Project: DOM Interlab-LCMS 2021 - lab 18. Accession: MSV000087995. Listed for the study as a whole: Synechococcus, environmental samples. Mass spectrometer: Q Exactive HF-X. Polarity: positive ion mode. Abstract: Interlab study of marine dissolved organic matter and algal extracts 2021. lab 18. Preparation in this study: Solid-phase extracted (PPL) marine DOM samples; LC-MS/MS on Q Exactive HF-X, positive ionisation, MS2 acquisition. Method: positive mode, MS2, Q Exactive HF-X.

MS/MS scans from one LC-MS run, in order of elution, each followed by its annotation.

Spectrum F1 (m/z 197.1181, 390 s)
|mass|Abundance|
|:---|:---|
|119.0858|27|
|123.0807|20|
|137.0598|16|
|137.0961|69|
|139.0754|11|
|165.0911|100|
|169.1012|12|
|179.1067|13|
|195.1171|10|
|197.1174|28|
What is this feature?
The ion is C11H17O3+. Estimated probability 1.00.

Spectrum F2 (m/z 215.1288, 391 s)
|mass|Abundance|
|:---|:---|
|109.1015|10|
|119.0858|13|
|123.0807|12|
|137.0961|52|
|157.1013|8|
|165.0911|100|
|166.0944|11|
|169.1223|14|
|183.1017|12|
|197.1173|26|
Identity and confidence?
The ion is C11H19O4+. Estimated probability 1.00.

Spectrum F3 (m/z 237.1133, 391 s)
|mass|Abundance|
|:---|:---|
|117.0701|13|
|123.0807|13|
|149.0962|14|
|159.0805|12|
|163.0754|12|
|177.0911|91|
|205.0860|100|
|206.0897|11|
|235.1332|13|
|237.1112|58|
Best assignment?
Fragments: 205.0860 C12H13O3+, 177.0911 C11H13O2+, 149.0962 C10H13O+. The ion is C13H17O4+. Estimated probability 1.00.

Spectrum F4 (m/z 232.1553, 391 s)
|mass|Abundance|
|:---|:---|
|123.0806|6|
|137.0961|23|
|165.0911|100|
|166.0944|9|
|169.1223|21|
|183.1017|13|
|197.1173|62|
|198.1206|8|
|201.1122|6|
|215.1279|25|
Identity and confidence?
Assigned ions: 215.1279 C11H19O4+, 197.1173 C11H17O3+, 183.1017 C10H15O3+, 169.1223 C10H17O2+, 165.0911 C10H13O2+, 137.0961 C9H13O+. The ion is C11H22NO4+. Estimated probability 1.00.

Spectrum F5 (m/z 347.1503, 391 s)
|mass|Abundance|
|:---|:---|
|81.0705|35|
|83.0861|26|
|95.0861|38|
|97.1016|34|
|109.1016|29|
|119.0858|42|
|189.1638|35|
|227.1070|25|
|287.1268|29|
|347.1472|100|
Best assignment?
The ion is C19H23O6+. Estimated probability 1.00.

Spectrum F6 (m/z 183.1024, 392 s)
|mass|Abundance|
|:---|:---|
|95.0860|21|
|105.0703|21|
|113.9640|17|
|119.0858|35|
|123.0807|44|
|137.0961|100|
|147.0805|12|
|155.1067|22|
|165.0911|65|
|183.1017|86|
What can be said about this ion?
The ion is C10H15O3+. Estimated probability 1.00.

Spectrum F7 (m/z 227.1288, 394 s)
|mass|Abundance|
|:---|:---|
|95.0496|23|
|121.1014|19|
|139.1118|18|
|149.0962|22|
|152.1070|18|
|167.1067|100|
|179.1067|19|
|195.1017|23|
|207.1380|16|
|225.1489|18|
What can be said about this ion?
Fragment formulas: 195.1017 C11H15O3+, 179.1067 C11H15O2+, 167.1067 C10H15O2+, 149.0962 C10H13O+, 139.1118 C9H15O+, 95.0496 C6H7O+. The ion is C12H19O4+. Estimated probability 0.99.

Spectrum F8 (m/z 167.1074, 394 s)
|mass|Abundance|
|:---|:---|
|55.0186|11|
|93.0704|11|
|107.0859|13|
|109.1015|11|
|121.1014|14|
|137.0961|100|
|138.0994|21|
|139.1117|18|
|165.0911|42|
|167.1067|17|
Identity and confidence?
C10H15O2+; most likely C10H14O2 as [M+H]+. No structure assigned. Estimated probability 0.94.

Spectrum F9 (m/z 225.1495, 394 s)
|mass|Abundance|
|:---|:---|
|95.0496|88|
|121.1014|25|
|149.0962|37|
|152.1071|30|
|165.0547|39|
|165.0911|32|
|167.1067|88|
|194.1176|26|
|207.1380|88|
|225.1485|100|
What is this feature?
The ion is C13H21O3+. Estimated probability 1.00.

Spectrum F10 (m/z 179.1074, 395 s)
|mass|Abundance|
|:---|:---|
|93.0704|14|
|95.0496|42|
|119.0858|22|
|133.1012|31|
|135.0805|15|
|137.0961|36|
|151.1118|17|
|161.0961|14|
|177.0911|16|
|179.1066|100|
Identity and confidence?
The ion is C11H15O2+. Estimated probability 1.00.

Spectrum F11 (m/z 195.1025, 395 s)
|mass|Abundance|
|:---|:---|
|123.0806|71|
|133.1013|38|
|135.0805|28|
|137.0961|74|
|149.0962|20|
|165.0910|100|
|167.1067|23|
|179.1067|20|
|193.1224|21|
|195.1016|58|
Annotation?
The ion is C11H15O3+. Estimated probability 1.00.

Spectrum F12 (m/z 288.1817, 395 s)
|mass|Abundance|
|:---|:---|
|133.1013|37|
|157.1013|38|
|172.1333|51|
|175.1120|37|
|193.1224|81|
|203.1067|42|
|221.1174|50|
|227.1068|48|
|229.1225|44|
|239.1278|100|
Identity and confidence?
The ion is C14H26NO5+. Estimated probability 1.00.

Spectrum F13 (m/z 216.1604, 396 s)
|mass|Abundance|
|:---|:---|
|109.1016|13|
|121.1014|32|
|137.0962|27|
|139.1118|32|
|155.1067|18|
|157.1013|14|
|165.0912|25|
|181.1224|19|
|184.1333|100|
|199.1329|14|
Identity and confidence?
Fragments: 184.1333 C10H18NO2+, 139.1118 C9H15O+. The ion is C11H22NO3+. Estimated probability 1.00.

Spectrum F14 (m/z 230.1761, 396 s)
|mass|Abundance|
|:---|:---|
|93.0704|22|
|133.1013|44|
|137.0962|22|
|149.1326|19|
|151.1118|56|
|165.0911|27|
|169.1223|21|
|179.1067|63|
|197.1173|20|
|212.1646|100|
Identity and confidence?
Peaks explained: 212.1646 C12H22NO2+, 169.1223 C10H17O2+, 151.1118 C10H15O+, 137.0962 C9H13O+, 133.1013 C10H13+, 93.0704 C7H9+. The ion is C12H24NO3+. Estimated probability 1.00.

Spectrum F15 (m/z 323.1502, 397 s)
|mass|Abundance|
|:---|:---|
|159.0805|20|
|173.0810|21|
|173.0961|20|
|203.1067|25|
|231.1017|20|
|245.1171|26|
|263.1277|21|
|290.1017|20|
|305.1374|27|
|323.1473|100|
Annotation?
No confident match or formula.

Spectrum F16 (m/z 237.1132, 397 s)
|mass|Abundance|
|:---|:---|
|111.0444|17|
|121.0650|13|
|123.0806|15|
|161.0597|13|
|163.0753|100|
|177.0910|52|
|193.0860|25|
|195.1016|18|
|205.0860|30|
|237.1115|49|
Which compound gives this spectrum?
Fragments: 205.0860 C12H13O3+, 193.0860 C11H13O3+, 177.0910 C11H13O2+, 163.0753 C10H11O2+. The ion is C13H17O4+. Estimated probability 1.00.

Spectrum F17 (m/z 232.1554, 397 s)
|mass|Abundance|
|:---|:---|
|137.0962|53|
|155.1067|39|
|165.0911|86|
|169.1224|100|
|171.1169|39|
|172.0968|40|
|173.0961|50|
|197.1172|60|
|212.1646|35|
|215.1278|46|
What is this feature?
Main product ions: 197.1172 C11H17O3+, 169.1224 C10H17O2+, 165.0911 C10H13O2+, 137.0962 C9H13O+. The ion is C11H22NO4+. Estimated probability 0.97.

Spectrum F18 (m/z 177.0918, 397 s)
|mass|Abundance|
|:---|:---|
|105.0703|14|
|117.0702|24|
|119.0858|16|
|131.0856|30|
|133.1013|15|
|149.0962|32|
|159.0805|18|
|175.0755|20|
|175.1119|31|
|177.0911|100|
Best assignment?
The ion is C11H13O2+. Estimated probability 0.99. May be an in-source fragment of F16.

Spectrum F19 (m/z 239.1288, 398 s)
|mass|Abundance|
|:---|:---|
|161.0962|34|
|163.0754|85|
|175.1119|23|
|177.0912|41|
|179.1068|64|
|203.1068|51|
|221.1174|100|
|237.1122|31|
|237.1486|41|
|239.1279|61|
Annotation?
The ion is C13H19O4+. Estimated probability 0.99.

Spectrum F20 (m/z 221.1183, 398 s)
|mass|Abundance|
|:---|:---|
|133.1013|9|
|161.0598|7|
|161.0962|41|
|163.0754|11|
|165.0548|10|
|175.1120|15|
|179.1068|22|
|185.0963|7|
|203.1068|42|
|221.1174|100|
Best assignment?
The ion is C13H17O3+. Estimated probability 1.00. Co-elutes with F19, which gives this ion as a fragment: possibly formed in the source.

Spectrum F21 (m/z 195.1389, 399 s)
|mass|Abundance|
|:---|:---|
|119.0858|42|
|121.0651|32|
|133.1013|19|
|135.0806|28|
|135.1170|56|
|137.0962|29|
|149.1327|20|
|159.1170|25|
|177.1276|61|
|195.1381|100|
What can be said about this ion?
Peaks explained: 177.1276 C12H17O+, 135.1170 C10H15+, 119.0858 C9H11+. C12H19O2+; most likely C12H18O2 as [M+H]+. No structure assigned. Estimated probability 0.91.

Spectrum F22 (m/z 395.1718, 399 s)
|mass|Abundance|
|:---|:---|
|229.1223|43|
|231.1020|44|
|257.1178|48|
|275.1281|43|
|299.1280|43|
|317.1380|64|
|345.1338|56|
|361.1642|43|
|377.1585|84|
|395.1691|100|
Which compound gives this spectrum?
Peaks explained: 377.1585 C20H25O7+, 345.1338 C19H21O6+, 317.1380 C18H21O5+, 257.1178 C16H17O3+. C20H27O8+; most likely C20H26O8 as [M+H]+. No structure assigned. Estimated probability 0.92.

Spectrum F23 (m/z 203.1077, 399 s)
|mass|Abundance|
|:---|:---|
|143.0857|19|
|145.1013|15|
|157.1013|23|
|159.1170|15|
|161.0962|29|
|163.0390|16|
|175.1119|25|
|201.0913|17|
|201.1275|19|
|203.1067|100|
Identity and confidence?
Peaks explained: 175.1119 C12H15O+, 161.0962 C11H13O+, 159.1170 C12H15+, 157.1013 C12H13+, 145.1013 C11H13+, 143.0857 C11H11+. The ion is C13H15O2+. Estimated probability 1.00.

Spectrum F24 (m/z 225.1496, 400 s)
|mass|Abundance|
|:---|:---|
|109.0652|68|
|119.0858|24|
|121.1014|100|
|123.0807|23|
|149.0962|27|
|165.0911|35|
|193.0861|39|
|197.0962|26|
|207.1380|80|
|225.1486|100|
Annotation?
The ion is C13H21O3+. Estimated probability 1.00.

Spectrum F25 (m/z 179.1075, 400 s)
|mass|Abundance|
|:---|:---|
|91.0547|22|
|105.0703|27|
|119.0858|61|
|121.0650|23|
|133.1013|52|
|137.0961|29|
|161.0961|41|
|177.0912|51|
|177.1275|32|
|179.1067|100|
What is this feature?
The ion is C11H15O2+. Estimated probability 1.00.

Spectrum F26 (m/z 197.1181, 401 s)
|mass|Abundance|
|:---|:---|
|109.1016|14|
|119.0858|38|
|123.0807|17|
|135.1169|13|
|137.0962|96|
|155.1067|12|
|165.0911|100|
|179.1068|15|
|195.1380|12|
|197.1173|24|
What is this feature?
Peaks explained: 165.0911 C10H13O2+, 137.0962 C9H13O+, 123.0807 C8H11O+, 119.0858 C9H11+. The ion is C11H17O3+. Estimated probability 1.00.

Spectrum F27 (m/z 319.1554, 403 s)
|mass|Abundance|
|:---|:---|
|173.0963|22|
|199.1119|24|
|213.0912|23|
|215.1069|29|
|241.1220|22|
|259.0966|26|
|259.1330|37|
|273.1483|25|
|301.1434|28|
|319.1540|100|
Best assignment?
Peaks explained: 301.1434 C18H21O4+, 259.1330 C16H19O3+, 215.1069 C14H15O2+. The ion is C18H23O5+. Estimated probability 0.99.

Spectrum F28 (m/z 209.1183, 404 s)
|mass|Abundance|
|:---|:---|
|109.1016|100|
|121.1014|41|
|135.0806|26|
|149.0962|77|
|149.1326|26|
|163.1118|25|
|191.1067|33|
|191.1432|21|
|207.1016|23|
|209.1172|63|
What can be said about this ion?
The ion is C12H17O3+. Estimated probability 1.00.

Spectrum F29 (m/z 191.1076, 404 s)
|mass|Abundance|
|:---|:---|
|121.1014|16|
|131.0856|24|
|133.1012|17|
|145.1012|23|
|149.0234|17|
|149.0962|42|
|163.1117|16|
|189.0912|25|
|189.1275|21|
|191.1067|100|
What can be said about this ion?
The ion is C12H15O2+. Estimated probability 1.00. Possibly an in-source product of F28.

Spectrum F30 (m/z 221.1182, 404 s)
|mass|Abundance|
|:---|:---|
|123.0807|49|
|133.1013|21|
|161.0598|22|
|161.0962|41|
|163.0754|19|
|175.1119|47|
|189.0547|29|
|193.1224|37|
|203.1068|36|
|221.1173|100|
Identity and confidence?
Main product ions: 175.1119 C12H15O+, 123.0807 C8H11O+. The ion is C13H17O3+. Estimated probability 1.00.

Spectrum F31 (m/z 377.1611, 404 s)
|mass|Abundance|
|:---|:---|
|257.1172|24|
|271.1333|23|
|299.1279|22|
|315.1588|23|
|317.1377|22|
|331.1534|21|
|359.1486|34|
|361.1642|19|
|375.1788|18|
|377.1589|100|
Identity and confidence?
Assigned ions: 359.1486 C20H23O6+, 271.1333 C17H19O3+, 257.1172 C16H17O3+. The ion is C20H25O7+. Estimated probability 1.00.

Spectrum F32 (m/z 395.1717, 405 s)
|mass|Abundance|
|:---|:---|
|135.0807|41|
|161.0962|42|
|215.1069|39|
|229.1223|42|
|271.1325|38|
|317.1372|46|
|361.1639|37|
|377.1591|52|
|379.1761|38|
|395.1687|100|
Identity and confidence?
The ion is C20H27O8+. Estimated probability 0.96.

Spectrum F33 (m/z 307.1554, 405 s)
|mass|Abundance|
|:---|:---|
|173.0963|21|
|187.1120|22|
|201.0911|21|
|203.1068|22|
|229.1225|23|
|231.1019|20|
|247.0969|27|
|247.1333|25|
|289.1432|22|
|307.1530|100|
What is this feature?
The ion is C17H23O5+. Estimated probability 1.00.

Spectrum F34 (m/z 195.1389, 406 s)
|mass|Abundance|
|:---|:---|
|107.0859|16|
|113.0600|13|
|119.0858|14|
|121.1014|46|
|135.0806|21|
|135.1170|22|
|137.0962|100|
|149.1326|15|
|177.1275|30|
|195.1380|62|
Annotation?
The ion is C12H19O2+. Estimated probability 0.92.

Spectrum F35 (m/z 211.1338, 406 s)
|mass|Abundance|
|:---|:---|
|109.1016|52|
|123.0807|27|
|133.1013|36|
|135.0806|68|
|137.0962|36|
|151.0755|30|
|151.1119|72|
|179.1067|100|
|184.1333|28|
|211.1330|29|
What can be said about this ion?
The ion is C12H19O3+. Estimated probability 1.00.

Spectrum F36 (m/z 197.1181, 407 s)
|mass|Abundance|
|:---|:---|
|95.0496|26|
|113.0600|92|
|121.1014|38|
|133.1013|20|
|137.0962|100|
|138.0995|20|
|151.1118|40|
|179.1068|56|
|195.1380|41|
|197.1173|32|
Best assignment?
The ion is C11H17O3+. Estimated probability 1.00.

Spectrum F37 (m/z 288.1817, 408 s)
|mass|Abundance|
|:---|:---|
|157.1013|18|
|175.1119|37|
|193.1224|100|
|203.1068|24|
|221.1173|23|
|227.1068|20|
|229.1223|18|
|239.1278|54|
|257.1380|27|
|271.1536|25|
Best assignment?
C14H26NO5+; most likely C14H22O5 as [M+NH4]+. No structure assigned. Estimated probability 0.98.

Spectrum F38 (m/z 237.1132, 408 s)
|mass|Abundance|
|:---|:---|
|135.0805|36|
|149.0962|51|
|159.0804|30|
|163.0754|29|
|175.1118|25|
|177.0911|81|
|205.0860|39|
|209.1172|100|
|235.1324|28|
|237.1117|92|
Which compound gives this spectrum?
Main product ions: 209.1172 C12H17O3+, 205.0860 C12H13O3+, 177.0911 C11H13O2+, 149.0962 C10H13O+. The ion is C13H17O4+. Estimated probability 0.99.
